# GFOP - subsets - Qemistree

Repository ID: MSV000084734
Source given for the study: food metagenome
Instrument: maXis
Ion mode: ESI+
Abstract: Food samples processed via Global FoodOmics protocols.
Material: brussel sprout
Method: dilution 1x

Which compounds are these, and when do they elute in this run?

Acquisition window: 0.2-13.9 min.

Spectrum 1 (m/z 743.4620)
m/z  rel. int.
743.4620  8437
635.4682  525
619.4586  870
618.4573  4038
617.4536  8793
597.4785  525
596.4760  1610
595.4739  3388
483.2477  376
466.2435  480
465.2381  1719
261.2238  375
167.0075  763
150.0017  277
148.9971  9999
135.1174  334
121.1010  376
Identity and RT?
Assigned ions: 595.4739 C39H63O4+, 148.9971 C2H7NaO4P+. Likely formula C41H69O8P ([M+Na]+, ion C41H69NaO8P+). Class: Glycerophospholipids. Retention time: 11.9 min.
Structure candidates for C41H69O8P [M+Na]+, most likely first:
CCC=CCC=CCC=CCCCCCCCC(=O)OCC(COP(=O)(O)OCC)OC(=O)CCCCCCCC=CCC=CCC=CCC (0.30)
CCC=CCC=CCC=CCCCCCCCCCC(=O)OC(COC(=O)CCCCCC=CCC=CCC=CCC)COP(=O)(O)OCC (0.11)
something else (0.59)

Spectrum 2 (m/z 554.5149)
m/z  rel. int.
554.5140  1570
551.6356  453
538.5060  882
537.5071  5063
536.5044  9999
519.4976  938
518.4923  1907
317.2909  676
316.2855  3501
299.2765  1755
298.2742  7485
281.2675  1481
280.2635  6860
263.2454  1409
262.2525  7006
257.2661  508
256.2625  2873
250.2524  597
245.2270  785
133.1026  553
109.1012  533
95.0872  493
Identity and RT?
Fragment formulas: 536.5044 C34H66NO3+, 298.2742 C18H36NO2+, 280.2635 C18H34NO+, 262.2525 C18H32N+. Ion formula C34H68NO4+; adduct and structure open. Retention time: 10.7 min.

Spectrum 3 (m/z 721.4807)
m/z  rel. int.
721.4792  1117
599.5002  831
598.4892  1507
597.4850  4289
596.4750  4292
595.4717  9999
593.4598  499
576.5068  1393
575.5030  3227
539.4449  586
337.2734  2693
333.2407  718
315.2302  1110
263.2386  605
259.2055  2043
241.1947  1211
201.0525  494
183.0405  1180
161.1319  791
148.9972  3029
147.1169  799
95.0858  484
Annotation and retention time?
Peaks explained: 597.4850 C39H65O4+, 575.5030 C37H67O4+, 337.2734 C21H37O3+. Likely formula C41H69O8P ([M+H]+, ion C41H70O8P+). Class: Glycerophospholipids. Retention time: 10.5 min.
Structure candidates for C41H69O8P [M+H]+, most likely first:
CCC=CCC=CCC=CCC=CCCCCC(=O)OC(COC(=O)CCCCCCCC=CCC=CCCCCC)COP(=O)(O)OCC (0.52)
CCC=CCC=CCC=CCCCCCCCCCC(=O)OC(COC(=O)CCCCCC=CCC=CCC=CCC)COP(=O)(O)OCC (0.04)
something else (0.44)

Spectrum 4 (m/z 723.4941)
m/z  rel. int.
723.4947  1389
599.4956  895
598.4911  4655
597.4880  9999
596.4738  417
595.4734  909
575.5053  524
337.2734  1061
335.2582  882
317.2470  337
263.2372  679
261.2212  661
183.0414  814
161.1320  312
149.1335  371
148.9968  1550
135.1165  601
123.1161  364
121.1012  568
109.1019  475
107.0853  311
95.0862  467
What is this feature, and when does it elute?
Fragments: 337.2734 C21H37O3+, 335.2582 C21H35O3+, 183.0414 C5H12O5P+. Likely formula C41H71O8P ([M+H]+, ion C41H72O8P+). Retention time: 13.1 min.
Structure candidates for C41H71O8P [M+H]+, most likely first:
CCC=CCC=CCC=CCCCCCCCC(=O)OC(COC(=O)CCCCCCCC=CCC=CCCCCC)COP(=O)(O)OCC (0.47)
something else (0.53)

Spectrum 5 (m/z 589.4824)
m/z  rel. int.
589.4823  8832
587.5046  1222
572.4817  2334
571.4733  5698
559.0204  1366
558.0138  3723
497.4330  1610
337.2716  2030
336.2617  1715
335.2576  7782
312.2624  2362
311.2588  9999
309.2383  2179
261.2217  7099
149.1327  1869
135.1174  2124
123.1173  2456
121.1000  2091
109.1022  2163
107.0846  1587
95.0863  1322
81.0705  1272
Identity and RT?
Main product ions: 335.2576 C21H35O3+, 311.2588 C19H35O3+. Ion formula C37H65O5+; adduct and structure open. Retention time: 10.4 min.

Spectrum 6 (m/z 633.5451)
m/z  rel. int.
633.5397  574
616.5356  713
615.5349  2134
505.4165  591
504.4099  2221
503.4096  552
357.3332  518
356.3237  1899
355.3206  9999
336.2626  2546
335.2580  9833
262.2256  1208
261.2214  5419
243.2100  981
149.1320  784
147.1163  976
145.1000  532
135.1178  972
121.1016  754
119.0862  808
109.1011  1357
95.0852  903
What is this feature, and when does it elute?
Likely formula C40H72O5 ([M+H]+, ion C40H73O5+). Retention time: 10.9 min.

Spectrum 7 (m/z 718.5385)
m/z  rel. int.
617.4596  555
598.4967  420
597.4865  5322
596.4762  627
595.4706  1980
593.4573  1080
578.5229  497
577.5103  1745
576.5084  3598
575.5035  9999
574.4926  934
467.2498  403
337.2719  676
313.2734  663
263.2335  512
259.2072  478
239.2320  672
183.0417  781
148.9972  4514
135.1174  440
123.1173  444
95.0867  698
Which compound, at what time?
Ion formula C39H77NO8P+; adduct and structure open. Retention time: 10.8 min.

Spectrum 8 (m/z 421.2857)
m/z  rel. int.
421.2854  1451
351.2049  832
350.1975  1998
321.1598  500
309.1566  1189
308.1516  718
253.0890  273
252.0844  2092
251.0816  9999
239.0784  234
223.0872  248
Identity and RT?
Likely formula C27H36N2O2 ([M+H]+, ion C27H37N2O2+). Class: Anthracenes. Retention time: 10.2 min.
Structure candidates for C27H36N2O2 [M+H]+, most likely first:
1-(2-ethylhexylamino)-4-(pentylamino)anthracene-9,10-dione, CCCCCNc1ccc(NCC(CC)CCCC)c2c1C(=O)c1ccccc1C2=O (0.10)
CCCCCCCCNc1ccc(NCCCCC)c2c1C(=O)c1ccccc1C2=O (in silico) (0.09)
CCCCC(CC)CNc1ccc(NCCC(C)C)c2c1C(=O)c1ccccc1C2=O (0.09)
something else (0.72)

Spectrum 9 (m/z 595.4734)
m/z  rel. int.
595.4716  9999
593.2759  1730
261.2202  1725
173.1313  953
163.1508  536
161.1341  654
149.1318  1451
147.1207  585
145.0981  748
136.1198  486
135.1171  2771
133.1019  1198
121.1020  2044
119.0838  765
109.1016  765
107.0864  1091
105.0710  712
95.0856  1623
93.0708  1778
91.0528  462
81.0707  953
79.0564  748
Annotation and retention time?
Main product ions: 261.2202 C18H29O+, 135.1171 C10H15+, 121.1020 C9H13+, 93.0708 C7H9+. Ion formula C39H63O4+; adduct and structure open. Retention time: 11.6 min.

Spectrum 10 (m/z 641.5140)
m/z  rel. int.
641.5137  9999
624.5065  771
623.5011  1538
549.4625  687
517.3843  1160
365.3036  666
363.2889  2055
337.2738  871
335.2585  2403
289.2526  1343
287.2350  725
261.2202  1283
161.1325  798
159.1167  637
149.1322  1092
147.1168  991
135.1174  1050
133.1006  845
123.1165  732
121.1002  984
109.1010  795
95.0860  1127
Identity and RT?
Fragments: 623.5011 C41H67O4+, 363.2889 C23H39O3+, 335.2585 C21H35O3+, 289.2526 C20H33O+. Likely formula C41H68O5 ([M+H]+, ion C41H69O5+). Class: Glycerolipids. Retention time: 10.0 min.

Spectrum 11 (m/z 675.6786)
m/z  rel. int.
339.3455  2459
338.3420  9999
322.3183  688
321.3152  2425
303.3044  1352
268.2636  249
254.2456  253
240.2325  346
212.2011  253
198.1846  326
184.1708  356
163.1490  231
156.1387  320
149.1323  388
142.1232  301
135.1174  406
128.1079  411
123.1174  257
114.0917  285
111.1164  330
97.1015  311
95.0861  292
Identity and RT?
Ion formula C44H87N2O2+; adduct and structure open. Retention time: 9.8 min.

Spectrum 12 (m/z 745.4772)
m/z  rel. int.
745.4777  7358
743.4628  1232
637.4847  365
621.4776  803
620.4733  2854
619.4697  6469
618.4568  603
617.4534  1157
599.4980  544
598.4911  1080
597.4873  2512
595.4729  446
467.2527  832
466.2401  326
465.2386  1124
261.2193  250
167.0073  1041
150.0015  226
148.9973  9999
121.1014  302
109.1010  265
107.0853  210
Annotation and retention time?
Likely formula C41H71O8P ([M+Na]+, ion C41H71NaO8P+). Class: Glycerophospholipids. Retention time: 12.8 min.
Structure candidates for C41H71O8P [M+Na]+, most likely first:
CCC=CCC=CCC=CCCCCCCCC(=O)OC(COC(=O)CCCCCCCC=CCC=CCCCCC)COP(=O)(O)OCC (0.30)
something else (0.70)

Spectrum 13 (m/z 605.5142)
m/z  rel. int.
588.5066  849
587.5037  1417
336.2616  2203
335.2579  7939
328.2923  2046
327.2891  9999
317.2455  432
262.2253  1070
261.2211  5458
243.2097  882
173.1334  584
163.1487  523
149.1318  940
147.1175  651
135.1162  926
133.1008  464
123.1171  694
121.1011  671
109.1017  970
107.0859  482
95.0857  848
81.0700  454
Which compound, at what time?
Likely formula C38H68O5 ([M+H]+, ion C38H69O5+). Retention time: 10.4 min.

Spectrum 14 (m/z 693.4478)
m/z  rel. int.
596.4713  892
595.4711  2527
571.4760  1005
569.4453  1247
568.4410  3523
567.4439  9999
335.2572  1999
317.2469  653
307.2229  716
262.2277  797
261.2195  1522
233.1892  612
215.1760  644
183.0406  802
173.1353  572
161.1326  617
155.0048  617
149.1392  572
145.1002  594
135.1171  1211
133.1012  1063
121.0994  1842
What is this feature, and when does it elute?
Likely formula C39H65O8P ([M+H]+, ion C39H66O8P+). Retention time: 11.1 min.
Structure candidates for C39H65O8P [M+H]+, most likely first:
CCC=CCC=CCC=CCCCCCCCC(=O)OC(COC(=O)CCCCCC=CCC=CCC=CCC)COP(=O)(O)OCC (0.26)
CCC=CCC=CCC=CCCCCCCCC(=O)OCC(COP(=O)(O)OCC)OC(=O)CCCCCC=CCC=CCC=CCC (in silico) (0.05)
something else (0.69)

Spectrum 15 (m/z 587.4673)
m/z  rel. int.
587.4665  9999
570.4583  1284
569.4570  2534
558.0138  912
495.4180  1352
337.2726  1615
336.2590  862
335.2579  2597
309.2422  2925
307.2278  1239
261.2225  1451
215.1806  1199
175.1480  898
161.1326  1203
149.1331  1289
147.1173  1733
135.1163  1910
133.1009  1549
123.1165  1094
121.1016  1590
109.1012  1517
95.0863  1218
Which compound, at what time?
Ion formula C37H63O5+; adduct and structure open. Class: Glycerolipids. Retention time: 10.1 min.
